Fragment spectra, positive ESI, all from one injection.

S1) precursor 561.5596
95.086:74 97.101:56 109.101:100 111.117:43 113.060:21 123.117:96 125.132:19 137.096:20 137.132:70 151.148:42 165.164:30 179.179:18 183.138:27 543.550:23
Tentative composition C38H73O2+. Estimated probability 0.78. It comes off at 63.7 min.
Peaks: 95.086: C7H11+; 97.101: C7H13+; 109.101: C8H13+; 111.117: C8H15+; 113.060: C6H9O2+; 123.117: C9H15+; 125.132: C9H17+; 137.096: C9H13O+; 137.132: C10H17+; 151.148: C11H19+; 165.164: C12H21+; 179.179: C13H23+; 183.138: C11H19O2+; 543.550: C38H71O+ (loss of H2O)

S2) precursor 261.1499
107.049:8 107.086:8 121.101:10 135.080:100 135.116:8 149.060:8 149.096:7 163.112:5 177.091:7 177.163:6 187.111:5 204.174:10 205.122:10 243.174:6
Composition C16H21O3+; not identified further. Estimated probability 0.99. It comes off at 34.1 min.
Peaks: 107.049: C7H7O+; 107.086: C8H11+; 121.101: C9H13+; 135.080: C9H11O+; 135.116: C10H15+; 149.060: C9H9O2+; 149.096: C10H13O+; 163.112: C11H15O+ (loss of C5H6O2); 177.091: C11H13O2+ (loss of C5H8O); 177.163: C13H21+ (loss of C3O3); 187.111: C13H15O+ (loss of C3H6O2); 205.122: C13H17O2+ (loss of C3H4O)

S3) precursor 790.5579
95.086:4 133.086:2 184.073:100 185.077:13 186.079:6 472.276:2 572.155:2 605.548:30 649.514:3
phosphatidylserine; PS 36:1; C42H80NO10P; [M+H]+. It comes off at 45.3 min.
Peaks: 95.086: C7H11+; 605.548: C39H73O4+

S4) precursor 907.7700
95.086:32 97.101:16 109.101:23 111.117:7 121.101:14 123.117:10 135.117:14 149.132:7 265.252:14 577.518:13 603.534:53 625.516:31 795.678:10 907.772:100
Tentative composition C57H104NaO6+. It comes off at 71.7 min.
Peaks: 95.086: C7H11+; 97.101: C7H13+; 109.101: C8H13+; 111.117: C8H15+; 121.101: C9H13+; 123.117: C9H15+; 135.117: C10H15+; 149.132: C11H17+; 265.252: C18H33O+; 795.678: C50H92NaO5+; 907.772: precursor

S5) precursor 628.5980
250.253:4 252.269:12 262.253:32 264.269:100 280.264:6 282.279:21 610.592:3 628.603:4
Composition C42H78NO2+; not identified further. Likely class: Sphingolipids. Estimated probability 0.99. It comes off at 62.7 min.
Peaks: 252.269: C17H34N+; 262.253: C18H32N+; 264.269: C18H34N+; 280.264: C18H34NO+; 282.279: C18H36NO+; 628.603: precursor

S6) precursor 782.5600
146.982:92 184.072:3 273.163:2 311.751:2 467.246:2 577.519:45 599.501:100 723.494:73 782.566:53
[M+Na]+ of PC 34:1, C42H82NO8P. Estimated probability 0.97. It comes off at 56.0 min.
Peaks: 146.982: C2H5NaO4P+; 723.494: C39H73NaO8P+ (loss of C3H9N); 782.566: precursor

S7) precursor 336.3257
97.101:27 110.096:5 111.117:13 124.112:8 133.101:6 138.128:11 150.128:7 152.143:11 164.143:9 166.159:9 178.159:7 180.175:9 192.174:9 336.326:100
Ion C22H42NO+, likely [M+H]+ of C22H41NO; structure open. Estimated probability 0.81. It comes off at 30.6 min.
Peaks: 97.101: C7H13+; 110.096: C7H12N+; 111.117: C8H15+; 124.112: C8H14N+; 133.101: C10H13+; 138.128: C9H16N+; 150.128: C10H16N+; 152.143: C10H18N+; 164.143: C11H18N+; 166.159: C11H20N+; 178.159: C12H20N+; 180.175: C12H22N+; 192.174: C13H22N+; 336.326: precursor

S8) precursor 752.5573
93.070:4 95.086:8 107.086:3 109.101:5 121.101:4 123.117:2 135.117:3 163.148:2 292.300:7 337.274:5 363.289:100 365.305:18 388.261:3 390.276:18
Composition C43H79NO7P+; not identified further. Likely class: Glycerophospholipids. Estimated probability 0.99. It comes off at 57.5 min.
Peaks: 95.086: C7H11+; 109.101: C8H13+; 292.300: C20H38N+; 337.274: C21H37O3+; 363.289: C23H39O3+; 365.305: C23H41O3+; 390.276: C20H41NO4P+

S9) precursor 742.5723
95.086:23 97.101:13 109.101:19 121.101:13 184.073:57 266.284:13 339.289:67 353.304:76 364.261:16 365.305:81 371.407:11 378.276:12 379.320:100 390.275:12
Composition C42H81NO7P+; not identified further. Estimated probability 0.96. It comes off at 60.4 min.
Peaks: 95.086: C7H11+; 97.101: C7H13+; 109.101: C8H13+; 121.101: C9H13+; 184.073: C5H15NO4P+; 266.284: C18H36N+; 339.289: C21H39O3+; 353.304: C22H41O3+; 364.261: C18H39NO4P+; 365.305: C23H41O3+; 378.276: C19H41NO4P+; 379.320: C24H43O3+; 390.275: C20H41NO4P+

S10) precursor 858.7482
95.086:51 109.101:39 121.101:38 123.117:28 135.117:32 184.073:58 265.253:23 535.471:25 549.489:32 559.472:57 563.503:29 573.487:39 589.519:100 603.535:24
[M+NH4]+ of TG 51:4, C54H96O6 (rule-based lipid annotation). Sum composition; the individual chains are not resolved. It comes off at 70.2 min.
Peaks: 95.086: C7H11+; 109.101: C8H13+; 121.101: C9H13+; 123.117: C9H15+; 135.117: C10H15+; 265.253: C18H33O+; 535.471: C34H63O4+; 549.489: C35H65O4+; 559.472: C36H63O4+; 563.503: C36H67O4+; 573.487: C37H65O4+; 589.519: C38H69O4+; 603.535: C39H71O4+

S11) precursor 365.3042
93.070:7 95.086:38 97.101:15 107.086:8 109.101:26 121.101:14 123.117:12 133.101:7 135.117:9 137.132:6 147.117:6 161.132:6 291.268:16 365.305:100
Composition C23H41O3+; not identified further. Estimated probability 1.00. It comes off at 64.4 min.
Peaks: 93.070: C7H9+; 95.086: C7H11+; 97.101: C7H13+; 107.086: C8H11+; 109.101: C8H13+; 121.101: C9H13+; 123.117: C9H15+; 133.101: C10H13+; 135.117: C10H15+; 137.132: C10H17+; 147.117: C11H15+; 161.132: C12H17+; 291.268: C20H35O+ (loss of C3H6O2); 365.305: precursor

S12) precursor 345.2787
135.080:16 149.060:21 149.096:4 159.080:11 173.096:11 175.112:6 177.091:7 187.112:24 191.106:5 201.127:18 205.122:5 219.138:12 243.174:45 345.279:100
Composition C23H37O2+; not identified further. Estimated probability 0.93. It comes off at 32.2 min.
Peaks: 135.080: C9H11O+; 149.060: C9H9O2+; 149.096: C10H13O+; 159.080: C11H11O+; 173.096: C12H13O+; 175.112: C12H15O+; 177.091: C11H13O2+; 187.112: C13H15O+; 191.106: C12H15O2+; 201.127: C14H17O+; 205.122: C13H17O2+; 219.138: C14H19O2+; 243.174: C17H23O+; 345.279: precursor

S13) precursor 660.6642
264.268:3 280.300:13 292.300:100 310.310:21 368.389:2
Composition C44H86NO2+; not identified further. Likely class: Sphingolipids. Estimated probability 1.00. It comes off at 67.3 min.
Peaks: 280.300: C19H38N+; 292.300: C20H38N+; 310.310: C20H40NO+

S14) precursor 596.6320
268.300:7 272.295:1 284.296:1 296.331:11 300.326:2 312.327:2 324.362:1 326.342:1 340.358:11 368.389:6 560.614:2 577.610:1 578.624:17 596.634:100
Ion C39H82NO2+, likely [M+H]+ of C39H81NO2; structure open. Estimated probability 0.84. It comes off at 60.3 min.
Peaks: 268.300: C18H38N+; 272.295: C17H38NO+; 284.296: C18H38NO+; 296.331: C20H42N+; 300.326: C19H42NO+; 312.327: C20H42NO+; 324.362: C22H46N+; 326.342: C21H44NO+; 340.358: C22H46NO+; 368.389: C24H50NO+; 560.614: C39H78N+ (loss of 2 H2O); 578.624: C39H80NO+ (loss of H2O); 596.634: precursor

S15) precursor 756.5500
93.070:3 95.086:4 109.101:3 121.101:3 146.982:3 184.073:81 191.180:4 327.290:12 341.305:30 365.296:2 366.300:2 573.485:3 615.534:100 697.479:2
Composition C42H79NO8P+; not identified further. Estimated probability 1.00. It comes off at 58.0 min.
Peaks: 184.073: C5H15NO4P+; 327.290: C20H39O3+; 341.305: C21H41O3+; 615.534: C40H71O4+

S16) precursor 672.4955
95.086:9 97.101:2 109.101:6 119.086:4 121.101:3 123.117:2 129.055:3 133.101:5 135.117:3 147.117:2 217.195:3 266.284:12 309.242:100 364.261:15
Composition C37H71NO7P+; not identified further. Estimated probability 0.99. It comes off at 54.4 min.
Peaks: 95.086: C7H11+; 109.101: C8H13+; 119.086: C9H11+; 133.101: C10H13+; 266.284: C18H36N+; 309.242: C19H33O3+

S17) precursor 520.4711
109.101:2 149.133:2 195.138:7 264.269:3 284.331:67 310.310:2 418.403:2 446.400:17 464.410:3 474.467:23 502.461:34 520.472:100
Ion C33H62NO3+, likely [M+H]+ of C33H61NO3; structure open. Estimated probability 0.86. It comes off at 54.3 min.
Peaks: 195.138: C12H19O2+; 264.269: C18H34N+; 284.331: C19H42N+; 446.400: C29H52NO2+ (loss of C4H10O); 464.410: C29H54NO3+ (loss of C4H8); 474.467: C32H60NO+ (loss of CH2O2); 502.461: C33H60NO2+ (loss of H2O); 520.472: precursor

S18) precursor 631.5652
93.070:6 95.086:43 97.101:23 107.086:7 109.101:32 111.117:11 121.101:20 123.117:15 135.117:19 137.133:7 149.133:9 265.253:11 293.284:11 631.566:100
Composition C41H75O4+; not identified further. Estimated probability 0.99. It comes off at 72.2 min.
Peaks: 93.070: C7H9+; 95.086: C7H11+; 97.101: C7H13+; 107.086: C8H11+; 109.101: C8H13+; 111.117: C8H15+; 121.101: C9H13+; 123.117: C9H15+; 135.117: C10H15+; 137.133: C10H17+; 149.133: C11H17+; 265.253: C18H33O+; 293.284: C20H37O+; 631.566: precursor

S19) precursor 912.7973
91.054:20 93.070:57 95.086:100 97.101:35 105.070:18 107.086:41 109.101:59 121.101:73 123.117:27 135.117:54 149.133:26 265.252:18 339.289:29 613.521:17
Ion C58H106NO6+, likely [M+NH4]+ of C58H102O6; structure open. Likely class: Glycerolipids. Estimated probability 0.92. It comes off at 70.9 min.
Peaks: 91.054: C7H7+; 93.070: C7H9+; 95.086: C7H11+; 97.101: C7H13+; 105.070: C8H9+; 107.086: C8H11+; 109.101: C8H13+; 121.101: C9H13+; 123.117: C9H15+; 135.117: C10H15+; 149.133: C11H17+; 265.252: C18H33O+; 339.289: C21H39O3+; 613.521: C40H69O4+

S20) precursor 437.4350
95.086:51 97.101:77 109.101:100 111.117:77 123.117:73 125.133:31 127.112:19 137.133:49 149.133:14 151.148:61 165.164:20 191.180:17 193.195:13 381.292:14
Ion C29H57O2+, likely [M+H]+ of C29H56O2; structure open. Estimated probability 0.86. It comes off at 41.3 min.
Peaks: 95.086: C7H11+; 97.101: C7H13+; 109.101: C8H13+; 111.117: C8H15+; 123.117: C9H15+; 125.133: C9H17+; 127.112: C8H15O+; 137.133: C10H17+; 149.133: C11H17+; 151.148: C11H19+; 165.164: C12H21+; 191.180: C14H23+; 193.195: C14H25+

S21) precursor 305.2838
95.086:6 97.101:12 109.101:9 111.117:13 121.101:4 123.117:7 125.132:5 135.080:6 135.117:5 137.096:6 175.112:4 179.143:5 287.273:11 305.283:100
Composition C21H37O+; not identified further. Estimated probability 0.97. It comes off at 29.1 min.
Peaks: 95.086: C7H11+; 97.101: C7H13+; 109.101: C8H13+; 111.117: C8H15+; 121.101: C9H13+; 123.117: C9H15+; 125.132: C9H17+; 135.080: C9H11O+; 135.117: C10H15+; 137.096: C9H13O+; 179.143: C12H19O+; 287.273: C21H35+ (loss of H2O); 305.283: precursor

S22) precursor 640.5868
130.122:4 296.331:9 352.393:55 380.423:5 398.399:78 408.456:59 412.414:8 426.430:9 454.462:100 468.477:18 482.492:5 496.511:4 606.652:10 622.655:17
Composition C39H78NO5+; not identified further. Estimated probability 0.99. It comes off at 64.1 min.
Peaks: 296.331: C20H42N+; 352.393: C24H50N+; 380.423: C26H54N+; 398.399: C25H52NO2+; 408.456: C28H58N+; 412.414: C26H54NO2+; 426.430: C27H56NO2+; 454.462: C29H60NO2+; 468.477: C30H62NO2+; 482.492: C31H64NO2+; 496.511: C32H66NO2+

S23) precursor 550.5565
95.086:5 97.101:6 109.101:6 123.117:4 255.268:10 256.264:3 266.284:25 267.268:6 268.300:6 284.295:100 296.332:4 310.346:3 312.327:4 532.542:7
Composition C36H72NO2+; not identified further. Estimated probability 1.00. It comes off at 62.5 min.
Peaks: 95.086: C7H11+; 97.101: C7H13+; 109.101: C8H13+; 123.117: C9H15+; 255.268: C17H35O+; 266.284: C18H36N+; 267.268: C18H35O+; 268.300: C18H38N+; 284.295: C18H38NO+; 532.542: C36H70NO+ (loss of H2O)

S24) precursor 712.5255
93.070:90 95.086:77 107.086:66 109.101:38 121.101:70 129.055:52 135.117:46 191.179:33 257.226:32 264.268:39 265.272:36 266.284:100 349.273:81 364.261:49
Composition C40H75NO7P+; not identified further. Estimated probability 0.99. It comes off at 56.8 min.
Peaks: 93.070: C7H9+; 95.086: C7H11+; 107.086: C8H11+; 109.101: C8H13+; 121.101: C9H13+; 129.055: C6H9O3+; 135.117: C10H15+; 191.179: C14H23+; 257.226: C19H29+; 264.268: C18H34N+; 266.284: C18H36N+; 349.273: C22H37O3+; 364.261: C18H39NO4P+

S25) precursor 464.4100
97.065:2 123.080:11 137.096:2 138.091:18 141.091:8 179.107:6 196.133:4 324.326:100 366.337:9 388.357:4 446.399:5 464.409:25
Ion C29H54NO3+, likely [M+H]+ of C29H53NO3; structure open. Estimated probability 0.82. It comes off at 49.1 min.
Peaks: 123.080: C8H11O+; 138.091: C8H12NO+; 141.091: C8H13O2+; 179.107: C11H15O2+; 324.326: C21H42NO+; 366.337: C23H44NO2+ (loss of C6H10O); 388.357: C26H46NO+ (loss of C3H8O2); 446.399: C29H52NO2+ (loss of H2O); 464.409: precursor

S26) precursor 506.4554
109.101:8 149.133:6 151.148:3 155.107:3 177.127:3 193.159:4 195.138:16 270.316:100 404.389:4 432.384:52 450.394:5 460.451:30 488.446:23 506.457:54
Ion C32H60NO3+, likely [M+H]+ of C32H59NO3; structure open. Estimated probability 0.99. It comes off at 52.1 min.
Peaks: 109.101: C8H13+; 149.133: C11H17+; 193.159: C13H21O+; 195.138: C12H19O2+; 270.316: C18H40N+; 404.389: C27H50NO+; 432.384: C28H50NO2+ (loss of C4H10O); 450.394: C28H52NO3+ (loss of C4H8); 460.451: C31H58NO+ (loss of CH2O2); 488.446: C32H58NO2+ (loss of H2O); 506.457: precursor

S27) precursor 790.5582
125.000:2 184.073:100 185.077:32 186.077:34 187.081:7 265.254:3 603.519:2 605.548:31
[M+H]+ of PS 36:1, C42H80NO10P (rule-based lipid annotation). It comes off at 57.4 min.
Peaks: 186.077: C8H12NO4+; 605.548: C39H73O4+

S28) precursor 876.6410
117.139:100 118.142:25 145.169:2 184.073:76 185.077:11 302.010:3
The ion is best explained as C51H91NO8P+. It comes off at 53.4 min.
Peaks: 184.073: C5H15NO4P+

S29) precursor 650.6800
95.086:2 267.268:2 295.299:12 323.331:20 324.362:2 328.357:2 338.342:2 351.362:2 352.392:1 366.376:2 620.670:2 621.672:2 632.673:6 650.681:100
Tentative composition C43H88NO2+. Estimated probability 0.61. It comes off at 67.4 min.
Peaks: 95.086: C7H11+; 267.268: C18H35O+; 295.299: C20H39O+; 323.331: C22H43O+; 324.362: C22H46N+; 328.357: C21H46NO+; 338.342: C22H44NO+; 351.362: C24H47O+; 352.392: C24H50N+; 366.376: C24H48NO+; 620.670: C42H86NO+ (loss of CH2O); 632.673: C43H86NO+ (loss of H2O); 650.681: precursor

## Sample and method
Sample origin: Homo sapiens
Instrument: LTQ Orbitrap Velos
Treatment: mock infection
Time: 24 h
Material: primary human airway epithelial cells
Method: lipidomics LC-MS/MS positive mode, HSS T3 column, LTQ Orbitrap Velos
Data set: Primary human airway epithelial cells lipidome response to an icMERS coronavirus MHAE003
